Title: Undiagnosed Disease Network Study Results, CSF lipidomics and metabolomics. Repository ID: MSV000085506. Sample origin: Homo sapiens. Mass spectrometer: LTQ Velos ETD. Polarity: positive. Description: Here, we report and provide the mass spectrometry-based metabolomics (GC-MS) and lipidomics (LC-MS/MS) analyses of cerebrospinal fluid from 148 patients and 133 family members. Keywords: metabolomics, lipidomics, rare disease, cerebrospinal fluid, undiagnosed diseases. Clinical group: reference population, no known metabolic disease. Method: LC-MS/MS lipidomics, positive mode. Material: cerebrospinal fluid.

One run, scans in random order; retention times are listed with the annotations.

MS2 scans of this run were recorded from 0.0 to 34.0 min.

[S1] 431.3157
95.085:3[C7H11+] 97.065:30[C6H9O+] 109.065:3 109.101:5[C8H13+] 121.065:3 125.060:4[C7H9O2+] 147.117:3[C11H15+] 149.096:3[C10H13O+] 159.117:3[C12H15+] 163.112:3[C11H15O+] 173.133:3[C13H17+] 175.112:4[C12H15O+] 177.128:22[C12H17O+] 201.164:3[C15H21+] 215.144:6[C15H19O+] 229.159:4[C16H21O+] 237.185:4[C15H25O2+ (loss of C12H18O2)] 243.175:3[C17H23O+ (loss of C10H20O3)] 269.190:20[C19H25O+ (loss of C8H18O3)] 271.206:6[C19H27O+ (loss of C8H16O3)] 297.222:14[C21H29O+ (loss of C6H14O3)] 317.248:7[C21H33O2+ (loss of C6H10O2)] 355.264:4 367.300:31[C26H39O+ (loss of CH2O2 + H2O)] 377.285:27[C27H37O+ (loss of 3 H2O)] 395.295:100[C27H39O2+ (loss of 2 H2O)] 413.306:41[C27H41O3+ (loss of H2O)] 431.316:50[C27H43O4+ precursor]
[S2] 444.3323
121.065:34[C8H9O+] 133.086:50 147.081:7[C10H11O+] 165.091:46[C10H13O2+] 177.112:10 209.118:23[C12H17O3+] 227.128:7[C12H19O4+] 233.190:18[C16H25O+] 271.154:6[C14H23O5+ (loss of C10H23NO)] 277.217:29 315.181:100[C16H27O6+ (loss of C8H19N)] 321.243:3 427.306:9[C24H43O6+ (loss of NH3)]
[S3] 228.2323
108.959:3 110.117:2 111.138:12 116.125:18 125.136:2 130.142:3 135.109:2 139.063:3 140.064:5 158.196:5 164.163:6 169.138:11 170.133:8 171.125:2 172.207:14[C11H26N+ (loss of C3H4O)] 186.212:6 187.201:9 191.229:6 211.206:100[C14H27O+ (loss of NH3)]
[S4] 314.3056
95.085:12[C7H11+] 97.101:6[C7H13+] 109.101:10[C8H13+] 111.117:3[C8H15+] 123.117:6[C9H15+ (loss of C10H25NO2)] 137.133:3 253.253:7[C17H33O+ (loss of C2H7NO)] 296.295:30[C19H38NO+ (loss of H2O)] 297.279:100[C19H37O2+ (loss of NH3)] 314.306:100[C19H40NO2+ precursor]
[S5] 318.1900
95.085:4 97.065:39[C6H9O+] 99.044:100[C5H7O2+] 101.060:14[C5H9O2+] 101.962:4 104.004:4 109.064:5[C7H9O+] 111.043:5[C6H7O2+] 111.080:5[C7H11O+] 113.060:8[C6H9O2+] 115.075:32[C6H11O2+] 123.081:5[C8H11O+ (loss of C7H17NO5)] 138.182:4 141.091:4 145.050:6[C6H9O4+ (loss of C9H19NO2)] 157.086:59[C8H13O3+ (loss of C7H15NO3)] 169.087:5[C9H13O3+ (loss of C6H15NO3)] 189.186:4 203.092:5[C9H15O5+ (loss of C6H13NO)] 207.780:4 255.121:5 263.790:3 275.873:3 290.760:4 301.164:5[C15H25O6+ (loss of NH3)] 318.189:26[C15H28NO6+ precursor]

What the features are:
S1 (431.3157): C27H42O4, [M+H]+: CC(CCCC(C)C1CCC2C3C(O)CC4=CC(=O)CCC4(C)C3CCC12C)C(=O)O or an isomer (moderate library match). (Lipids and lipid-like molecules > Steroids and steroid derivatives). tR 4.50 min.
S2 (444.3323): Ion formula C24H46NO6+; adduct and structure open. Likely class: Benzene and substituted derivatives. tR 6.11 min.
S3 (228.2323): Ion formula C14H30NO+; adduct and structure open. tR 9.08 min.
S4 (314.3056): Putatively Heptadecanoyl Ethanolamide (C19H39NO2, [M+H]+): CCCCCCCCCCCCCCCCC(=O)NCCO Lipid shorthand: NAE 17:0. Chain, branch and double-bond positions are not determined. (Organic nitrogen compounds > Organonitrogen compounds). tR 9.78 min.
S5 (318.1900): C15H28NO6+; most likely C15H24O6 as [M+NH4]+. No structure assigned. tR 1.61 min.
